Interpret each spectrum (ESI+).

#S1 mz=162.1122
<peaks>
(103.0390 : 100) (C4H7O3+ (loss of C3H9N))
(43.0189 : 87) (C2H3O+)
(102.0919 : 51) (C5H12NO+ (loss of C2H4O2))
(162.1097 : 28)
(60.0810 : 28) (C3H10N+)
(85.0298 : 26)
(41.0390 : 25) (C3H5+)
(57.0344 : 19) (C3H5O+)
(59.0732 : 15)
(61.0265 : 10)
(133.0881 : 9)
(147.1055 : 8)
(72.0791 : 8)
(81.0452 : 6)
</peaks>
Composition C7H16NO3+; not identified further. Class: Organonitrogen compounds. Eluted at 1925 s.

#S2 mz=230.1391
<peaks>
(230.1386 : 100) (C12H16N5+ precursor)
(124.0872 : 26) (C6H10N3+)
(107.0599 : 17) (C6H7N2+)
(127.0308 : 16)
(148.0860 : 13) (C8H10N3+ (loss of C4H6N2))
(43.0537 : 6) (C3H7+)
(82.0621 : 5)
(130.0861 : 5)
(199.1369 : 4)
(149.0763 : 4)
(189.1120 : 3) (C10H13N4+ (loss of C2H3N))
(60.0434 : 1)
(130.1079 : 1)
(124.1478 : 1)
</peaks>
Composition C12H16N5+; not identified further. Class: Diazines. Eluted at 1898 s.

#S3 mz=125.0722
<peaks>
(84.0448 : 100) (C4H6NO+ (loss of C2H3N))
(43.0177 : 66) (C2H3O+ (loss of C4H6N2))
(42.0336 : 48) (C2H4N+ (loss of C4H5NO))
(125.0710 : 22) (C6H9N2O+ precursor)
(43.0541 : 21) (C3H7+ (loss of C3H2N2O))
(67.0292 : 20) (C3H3N2+ (loss of C3H6O))
(98.0589 : 15) (C5H8NO+ (loss of HCN))
(96.0674 : 15)
(44.0487 : 8) (C2H6N+ (loss of C4H3NO))
(84.1125 : 6)
(107.0606 : 4)
</peaks>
Composition C6H9N2O+; not identified further. Eluted at 1961 s.

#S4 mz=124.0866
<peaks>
(124.0867 : 100) (C6H10N3+ precursor)
(42.0345 : 61) (C2H4N+ (loss of C4H6N2))
(83.0606 : 56) (C4H7N2+ (loss of C2H3N))
(106.0630 : 8)
(43.0171 : 5)
(107.0584 : 4)
(79.0524 : 3)
(83.0979 : 1)
</peaks>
Composition C6H10N3+; not identified further. Eluted at 1908 s.

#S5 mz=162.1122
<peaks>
(103.0389 : 100) (C4H7O3+ (loss of C3H9N))
(43.0186 : 96) (C2H3O+)
(85.0290 : 86) (C4H5O2+ (loss of C3H11NO))
(41.0390 : 42) (C3H5+)
(60.0806 : 26) (C3H10N+)
(102.0907 : 23) (C5H12NO+ (loss of C2H4O2))
(57.0345 : 21) (C3H5O+)
(162.1082 : 18)
(116.0686 : 16)
(45.0335 : 9) (C2H5O+)
(121.0726 : 6)
(58.9952 : 5)
(119.0658 : 4)
(44.0499 : 4) (C2H6N+)
</peaks>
Composition C7H16NO3+; not identified further. Class: Organonitrogen compounds. Eluted at 1923 s.

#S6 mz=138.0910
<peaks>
(138.0917 : 100) (C8H12NO+ precursor)
(121.0878 : 69) (C8H11N+•)
(72.0805 : 19) (C4H10N+ (loss of C4H2O))
(96.0821 : 15)
(95.0716 : 10)
(69.0695 : 10) (C5H9+ (loss of C3H3NO))
(79.0533 : 9) (C6H7+ (loss of C2H5NO))
(103.0540 : 9) (C8H7+ (loss of H2O + NH3))
(120.0776 : 8)
(94.0619 : 5)
(67.0516 : 2)
(110.0976 : 2)
</peaks>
Composition C8H12NO+; not identified further. Eluted at 1921 s.
Structure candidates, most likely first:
- 2,4,6-Trimethylpyridine 1-oxide, Cc1cc(C)[n+]([O-])c(C)c1 as [M+H]+, p=0.11
- 1-hydroxy-3,4,5-trimethylpyridin-1-ium, Cc1c[n+](O)cc(C)c1C as [M]+, p=0.10
- 1-hydroxy-2,3,6-trimethylpyridin-1-ium, Cc1ccc(C)[n+](O)c1C as [M]+, p=0.09
- 1-hydroxy-2,3,4-trimethylpyridin-1-ium, Cc1cc[n+](O)c(C)c1C as [M]+, p=0.05
- not listed, p=0.65

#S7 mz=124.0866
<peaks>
(124.0870 : 100) (C6H10N3+ precursor)
(83.0608 : 56) (C4H7N2+ (loss of C2H3N))
(42.0345 : 48) (C2H4N+ (loss of C4H6N2))
(107.0610 : 23) (C6H7N2+ (loss of NH3))
(79.0544 : 9)
(106.0650 : 8)
(96.0517 : 8)
(77.0392 : 7)
(66.0338 : 6) (C4H4N+ (loss of C2H6N2))
(80.0512 : 5)
(95.0590 : 3) (C5H7N2+ (loss of CH3N))
(42.0700 : 1)
(107.0992 : 1)
(96.0804 : 1)
</peaks>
Composition C6H10N3+; not identified further. Eluted at 1977 s.

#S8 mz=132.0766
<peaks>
(44.0504 : 100) (C2H6N+ (loss of C2H4N2O2))
(90.0553 : 25) (C3H8NO2+ (loss of CH2N2))
(43.0299 : 17)
(132.0768 : 3) (C4H10N3O2+ precursor)
(87.0552 : 2) (C3H7N2O+ (loss of CH3NO))
(68.0501 : 2)
(87.0789 : 1)
(86.0618 : 1)
</peaks>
[M+H]+ of Creatine (C4H9N3O2); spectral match. CN(CC(=O)O)C(=N)N. Belongs to Carboxylic acids and derivatives. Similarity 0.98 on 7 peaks. Eluted at 1925 s.

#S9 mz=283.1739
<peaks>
(45.0340 : 100) (C2H5O+)
(89.0594 : 77) (C4H9O2+ from *CCOCCO)
(177.0881 : 29)
(84.0789 : 7)
(237.1247 : 5)
(237.0719 : 5)
(181.1016 : 4)
(45.0604 : 2)
(133.0791 : 1)
</peaks>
[M+H]+ of C12H26O7: Hexaethylene glycol, OCCOCCOCCOCCOCCOCCO. Class: Organooxygen compounds. Eluted at 1903 s.
Structure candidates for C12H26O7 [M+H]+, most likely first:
- Hexaethylene glycol, OCCOCCOCCOCCOCCOCCO, p=0.95
- not listed, p=0.05

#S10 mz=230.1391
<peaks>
(230.1378 : 100) (C12H16N5+ precursor)
(124.0868 : 43) (C6H10N3+)
(82.0658 : 22) (C5H8N+)
(107.0592 : 20) (C6H7N2+)
(42.0346 : 11) (C2H4N+)
(134.0965 : 8) (C9H12N+ (loss of C3H4N4))
(149.0819 : 8) (C7H9N4+ (loss of C5H7N))
(172.0972 : 8)
(83.0850 : 7) (C6H11+)
(59.0594 : 7) (C2H7N2+)
(148.0831 : 7)
(189.1100 : 6)
(172.0813 : 6)
(169.0930 : 5)
</peaks>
Composition C12H16N5+; not identified further. Class: Diazines. Eluted at 1930 s.

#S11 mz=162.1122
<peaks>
(60.0807 : 100) (C3H10N+)
(103.0384 : 86) (C4H7O3+ (loss of C3H9N))
(57.0330 : 41) (C3H5O+)
(85.0288 : 34) (C4H5O2+ (loss of C3H11NO))
(162.1121 : 25) (C7H16NO3+ precursor)
(102.0890 : 20)
(43.0166 : 18) (C2H3O+)
(121.0906 : 16)
(81.0330 : 12) (C5H5O+ (loss of C2H11NO2))
(121.0738 : 12)
(58.0638 : 7) (C3H8N+)
(117.0715 : 6)
(132.0782 : 4)
(90.0928 : 4)
</peaks>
Composition C7H16NO3+; not identified further. Class: Organonitrogen compounds. Eluted at 1958 s.

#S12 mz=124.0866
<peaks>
(124.0867 : 100) (C6H10N3+ precursor)
(83.0608 : 60) (C4H7N2+ (loss of C2H3N))
(42.0345 : 34) (C2H4N+ (loss of C4H6N2))
(107.0600 : 14) (C6H7N2+ (loss of NH3))
(96.0558 : 11) (C4H6N3+ (loss of C2H4))
(66.0337 : 7) (C4H4N+ (loss of C2H6N2))
(56.0576 : 7)
(83.0945 : 1)
</peaks>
Composition C6H10N3+; not identified further. Eluted at 1944 s.

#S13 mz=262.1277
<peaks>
(216.1216 : 100) (C10H18NO4+ (loss of CH2O2))
(244.1177 : 51) (C11H18NO5+ (loss of H2O))
(74.0588 : 37) (C3H8NO+)
(72.0805 : 31) (C4H10N+)
(198.1091 : 30)
(87.0321 : 21)
(196.0984 : 16)
(102.0925 : 15) (C5H12NO+)
(168.1024 : 14) (C9H14NO2+ (loss of C2H6O4))
(214.2136 : 14)
(112.0383 : 14) (C5H6NO2+)
(262.1302 : 13) (C11H20NO6+ precursor)
(161.0644 : 12)
(110.0939 : 8)
</peaks>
Composition C11H20NO6+; not identified further. Class: Carboxylic acids and derivatives. Eluted at 1903 s.

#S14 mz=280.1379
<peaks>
(216.1220 : 100) (C10H18NO4+ (loss of CH2O2 + H2O))
(244.1183 : 76) (C11H18NO5+ (loss of 2 H2O))
(72.0808 : 61) (C4H10N+)
(262.1267 : 40) (C11H20NO6+ (loss of H2O))
(198.1138 : 30) (C10H16NO3+ (loss of CH6O4))
(84.0809 : 22) (C5H10N+)
(97.0271 : 21) (C5H5O2+)
(85.0278 : 21) (C4H5O2+)
(118.0856 : 21) (C5H12NO2+)
(114.0899 : 15)
(234.1287 : 14)
(160.0966 : 11)
(103.0372 : 10)
(143.0569 : 9)
</peaks>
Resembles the [M+H]+ spectrum of a known compound (CC(C)(C)C(N)C(=O)OCC(=O)C(O)C(O)C(O)CO, m/z 294.1547); the precursor differs by -CH2. (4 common, 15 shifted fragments) Formula C11H21NO7, [M+H]+. Probably one CH2 fewer (demethylated form or lower homolog); the site is not known. The formula is firmer than the structure. Eluted at 1943 s.

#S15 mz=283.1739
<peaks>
(45.0339 : 100) (C2H5O+)
(89.0589 : 77) (C4H9O2+ from *CCOCCO)
(177.0891 : 17)
(90.0592 : 13)
(113.0579 : 11)
(133.0838 : 6)
(121.0844 : 6)
(184.1264 : 2)
(89.1203 : 1)
</peaks>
[M+H]+ of C12H26O7: Hexaethylene glycol, OCCOCCOCCOCCOCCOCCO. Class: Organooxygen compounds. Eluted at 1979 s.
Structure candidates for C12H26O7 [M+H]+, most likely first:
- Hexaethylene glycol, OCCOCCOCCOCCOCCOCCO, p=0.95
- not listed, p=0.05

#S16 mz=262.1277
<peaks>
(72.0812 : 100) (C4H10N+)
(216.1221 : 67) (C10H18NO4+ (loss of CH2O2))
(84.0810 : 34) (C5H10N+)
(198.1121 : 31) (C10H16NO3+ (loss of CH2O2 + H2O))
(97.0290 : 23) (C5H5O2+)
(102.0906 : 20) (C5H12NO+)
(244.1192 : 19) (C11H18NO5+ (loss of H2O))
(143.0582 : 18)
(88.0754 : 16) (C4H10NO+)
(85.0275 : 14) (C4H5O2+)
(87.0321 : 12)
(161.0690 : 11)
(196.0962 : 11) (C10H14NO3+ (loss of CH6O3))
(180.0984 : 9)
</peaks>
Composition C11H20NO6+; not identified further. Class: Carboxylic acids and derivatives. Eluted at 1939 s.

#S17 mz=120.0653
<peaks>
(56.0497 : 100) (C3H6N+ (loss of CH2O2 + H2O))
(74.0602 : 34) (C3H8NO+ (loss of CH2O2))
(57.0334 : 13) (C3H5O+ (loss of CH5NO2))
(93.0424 : 13)
(44.9795 : 7)
(94.0394 : 5)
(102.0909 : 3)
(58.0635 : 3)
(56.0769 : 3)
(77.0402 : 2)
</peaks>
Ion C4H10NO3+, likely [M+H]+ of C4H9NO3; structure open. Class: Carboxylic acids and derivatives. Eluted at 1996 s.
Structure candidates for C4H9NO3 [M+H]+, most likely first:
- threonine, CC(O)C(N)C(=O)O, p=0.30
- N-(1,1-dihydroxypropan-2-yl)formamide, CC(NC=O)C(O)O, p=0.04
- N-(1,2-dihydroxypropyl)formamide, CC(O)C(O)NC=O, p=0.03
- not listed, p=0.63

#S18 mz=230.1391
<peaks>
(230.1386 : 100) (C12H16N5+ precursor)
(189.1148 : 23) (C10H13N4+ (loss of C2H3N))
(82.0654 : 23) (C5H8N+)
(124.0856 : 21) (C6H10N3+)
(107.0599 : 19) (C6H7N2+)
(44.0503 : 18) (C2H6N+)
(148.0883 : 11)
(66.0355 : 7)
(185.0914 : 6)
(149.0808 : 6) (C7H9N4+ (loss of C5H7N))
(85.1000 : 4) (C6H13+)
(186.0993 : 2)
(130.0764 : 1)
(107.1041 : 1)
</peaks>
Composition C12H16N5+; not identified further. Class: Diazines. Eluted at 1966 s.

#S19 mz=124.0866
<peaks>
(124.0874 : 100) (C6H10N3+ precursor)
(42.0342 : 49) (C2H4N+ (loss of C4H6N2))
(83.0606 : 49) (C4H7N2+ (loss of C2H3N))
(42.0413 : 24)
(77.0384 : 12)
(66.0334 : 10) (C4H4N+ (loss of C2H6N2))
(80.0489 : 10) (C5H6N+ (loss of CH4N2))
(67.0531 : 7) (C5H7+ (loss of CH3N3))
(122.0196 : 2)
(43.0650 : 2)
(96.0671 : 2)
(43.0175 : 1)
</peaks>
Composition C6H10N3+; not identified further. Eluted at 1910 s.

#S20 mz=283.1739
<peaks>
(45.0343 : 100) (C2H5O+)
(89.0596 : 72) (C4H9O2+ from *CCOCCO)
(177.0860 : 11)
(126.1010 : 8)
(177.1084 : 5)
(43.0180 : 4) (C2H3O+)
(42.0331 : 4)
(59.0486 : 3)
(73.0401 : 3)
(266.1390 : 3)
(241.1367 : 3)
(170.0879 : 2)
(133.0871 : 1)
(45.0710 : 1)
</peaks>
[M+H]+ of C12H26O7: Hexaethylene glycol, OCCOCCOCCOCCOCCOCCO. Class: Organooxygen compounds. Eluted at 1940 s.
Structure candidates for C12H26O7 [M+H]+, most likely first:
- Hexaethylene glycol, OCCOCCOCCOCCOCCOCCO, p=0.95
- not listed, p=0.05

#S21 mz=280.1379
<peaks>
(216.1218 : 100) (C10H18NO4+ (loss of CH2O2 + H2O))
(72.0815 : 58) (C4H10N+)
(244.1171 : 57) (C11H18NO5+ (loss of 2 H2O))
(262.1281 : 29) (C11H20NO6+ (loss of H2O))
(130.0860 : 28) (C6H12NO2+)
(118.0871 : 24) (C5H12NO2+)
(198.1111 : 16) (C10H16NO3+ (loss of CH6O4))
(127.0389 : 15)
(114.0910 : 13) (C6H12NO+)
(69.0323 : 13)
(161.0694 : 12)
(125.0457 : 10)
(87.0302 : 9)
(196.0958 : 8) (C10H14NO3+ (loss of CH8O4))
</peaks>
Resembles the [M+H]+ spectrum of a known compound (CC(C)(C)C(N)C(=O)OCC(=O)C(O)C(O)C(O)CO, m/z 294.1547); the precursor differs by -CH2. 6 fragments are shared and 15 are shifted. Likely C11H21NO7, observed as [M+H]+. Treat the relationship as a lead only. Eluted at 1975 s.

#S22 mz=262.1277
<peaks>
(216.1212 : 100) (C10H18NO4+ (loss of CH2O2))
(72.0810 : 61) (C4H10N+)
(198.1109 : 57) (C10H16NO3+ (loss of CH2O2 + H2O))
(84.0805 : 39) (C5H10N+)
(244.1174 : 37) (C11H18NO5+ (loss of H2O))
(130.0861 : 34) (C6H12NO2+)
(102.0907 : 24) (C5H12NO+)
(97.0289 : 20) (C5H5O2+)
(87.0316 : 17)
(262.1243 : 14)
(150.0909 : 13) (C9H12NO+)
(114.0900 : 11)
(143.0571 : 11)
(112.0372 : 10)
</peaks>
Composition C11H20NO6+; not identified further. Class: Carboxylic acids and derivatives. Co-elutes with S21, which gives this ion as a fragment: possibly formed in the source. Eluted at 1973 s.

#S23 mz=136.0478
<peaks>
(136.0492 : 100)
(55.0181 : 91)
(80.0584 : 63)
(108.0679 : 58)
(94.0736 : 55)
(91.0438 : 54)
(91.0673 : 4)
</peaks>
No annotation. Eluted at 1922 s.

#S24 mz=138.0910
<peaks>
(138.0909 : 100) (C8H12NO+ precursor)
(121.0875 : 51) (C8H11N+•)
(94.0643 : 25) (C6H8N+ (loss of C2H4O))
(95.0731 : 10)
(78.0341 : 10) (C5H4N+ (loss of C3H8O))
(120.0787 : 10)
(97.0766 : 8)
(94.0461 : 7)
(81.0687 : 5) (C6H9+ (loss of C2H3NO))
(136.0746 : 4)
(123.0656 : 4)
(42.0350 : 4) (C2H4N+ (loss of C6H8O))
(67.0548 : 4) (C5H7+ (loss of C3H5NO))
(77.0371 : 3)
</peaks>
Ion C8H12NO+, likely [M+H]+ of C8H11NO; structure open. Eluted at 1992 s.
Structure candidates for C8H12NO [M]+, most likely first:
- 1-hydroxy-3,4,5-trimethylpyridin-1-ium, Cc1c[n+](O)cc(C)c1C, p=0.09
- 1-hydroxy-2,4,5-trimethylpyridin-1-ium, Cc1cc(C)[n+](O)cc1C, p=0.06
- 1-hydroxy-2,4,6-trimethylpyridin-1-ium, Cc1cc(C)[n+](O)c(C)c1, p=0.06
- 1-hydroxy-2,3,4-trimethylpyridin-1-ium, Cc1cc[n+](O)c(C)c1C, p=0.05
- not listed, p=0.74

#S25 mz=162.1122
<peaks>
(103.0384 : 100) (C4H7O3+ (loss of C3H9N))
(60.0807 : 77) (C3H10N+)
(85.0295 : 73) (C4H5O2+ (loss of C3H11NO))
(162.1133 : 72) (C7H16NO3+ precursor)
(43.0177 : 49) (C2H3O+)
(102.0912 : 27) (C5H12NO+ (loss of C2H4O2))
(107.9955 : 9)
(119.0554 : 6)
(144.0609 : 5)
(97.0275 : 5)
(132.0459 : 5)
(146.0919 : 4)
(97.0378 : 2)
(43.0424 : 2)
</peaks>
Composition C7H16NO3+; not identified further. Class: Organonitrogen compounds. Eluted at 1957 s.

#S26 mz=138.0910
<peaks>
(138.0919 : 100) (C8H12NO+ precursor)
(121.0892 : 95) (C8H11N+•)
(79.0544 : 16) (C6H7+ (loss of C2H5NO))
(106.0642 : 11) (C7H8N+ (loss of CH4O))
(97.0743 : 8)
(67.0545 : 4) (C5H7+ (loss of C3H5NO))
(123.0524 : 3)
(43.0194 : 3)
(83.0854 : 3)
(136.0749 : 2)
(95.0712 : 1)
(96.0777 : 1)
</peaks>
Composition C8H12NO+; not identified further. Eluted at 1920 s.
Structure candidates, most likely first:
- 2,4,6-Trimethylpyridine 1-oxide, Cc1cc(C)[n+]([O-])c(C)c1 as [M+H]+, p=0.08
- 1-hydroxy-2,3,6-trimethylpyridin-1-ium, Cc1ccc(C)[n+](O)c1C as [M]+, p=0.06
- not listed, p=0.86

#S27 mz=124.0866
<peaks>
(124.0865 : 100) (C6H10N3+ precursor)
(83.0606 : 61) (C4H7N2+ (loss of C2H3N))
(42.0344 : 59) (C2H4N+ (loss of C4H6N2))
(44.0208 : 6)
(92.0578 : 3)
(81.0437 : 2) (C4H5N2+ (loss of C2H5N))
(42.0643 : 1)
(83.0951 : 1)
</peaks>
Composition C6H10N3+; not identified further. Eluted at 1975 s.

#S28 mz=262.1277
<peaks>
(216.1216 : 100) (C10H18NO4+ (loss of CH2O2))
(72.0810 : 83) (C4H10N+)
(244.1153 : 59)
(198.1104 : 59)
(87.0309 : 46)
(84.0805 : 36) (C5H10N+)
(118.0873 : 26) (C5H12NO2+)
(97.0288 : 21) (C5H5O2+)
(161.0668 : 20)
(150.0911 : 17) (C9H12NO+)
(114.0911 : 16) (C6H12NO+)
(57.0340 : 15) (C3H5O+)
(102.0902 : 15) (C5H12NO+)
(262.1291 : 14) (C11H20NO6+ precursor)
</peaks>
Composition C11H20NO6+; not identified further. Class: Carboxylic acids and derivatives. Eluted at 1971 s.
Structure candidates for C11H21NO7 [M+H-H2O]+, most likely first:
- N-(1-Deoxy-1-fructosyl)valine, CC(C)C(NCC1(O)OC(CO)C(O)C1O)C(=O)O, p=0.11
- CC(C)C(NCC(=O)C(O)C(O)C(O)CO)C(=O)O, p=0.10
- N-(1-deoxy-fructopyranos-1-yl)-valine betaine, CC(C)C(NCC1(O)OCC(O)C(O)C1O)C(=O)O, p=0.04
- not listed, p=0.75

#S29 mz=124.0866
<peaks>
(124.0864 : 100) (C6H10N3+ precursor)
(42.0342 : 53) (C2H4N+ (loss of C4H6N2))
(83.0602 : 20) (C4H7N2+ (loss of C2H3N))
(107.0585 : 8)
(81.0420 : 5)
(107.0702 : 5)
(109.0639 : 3)
(81.0566 : 3)
(106.0629 : 3)
(96.0653 : 2)
(79.0528 : 2)
(43.0286 : 2)
(66.0330 : 1)
(78.0334 : 1)
</peaks>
Composition C6H10N3+; not identified further. Eluted at 1942 s.

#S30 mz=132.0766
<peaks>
(44.0504 : 100) (C2H6N+ (loss of C2H4N2O2))
(90.0551 : 21) (C3H8NO2+ (loss of CH2N2))
(43.0298 : 15)
(87.0554 : 4) (C3H7N2O+ (loss of CH3NO))
(132.0765 : 3) (C4H10N3O2+ precursor)
(68.0497 : 2)
</peaks>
Putatively Creatine (C4H9N3O2, [M+H]+): CN(CC(=O)O)C(=N)N. Compound class: Organic acids and derivatives > Carboxylic acids and derivatives. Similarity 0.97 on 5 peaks. Eluted at 1893 s.

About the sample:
Organism or sample type: Homo sapiens
Mass spectrometer: 6545 Q-TOF LC/MS
Data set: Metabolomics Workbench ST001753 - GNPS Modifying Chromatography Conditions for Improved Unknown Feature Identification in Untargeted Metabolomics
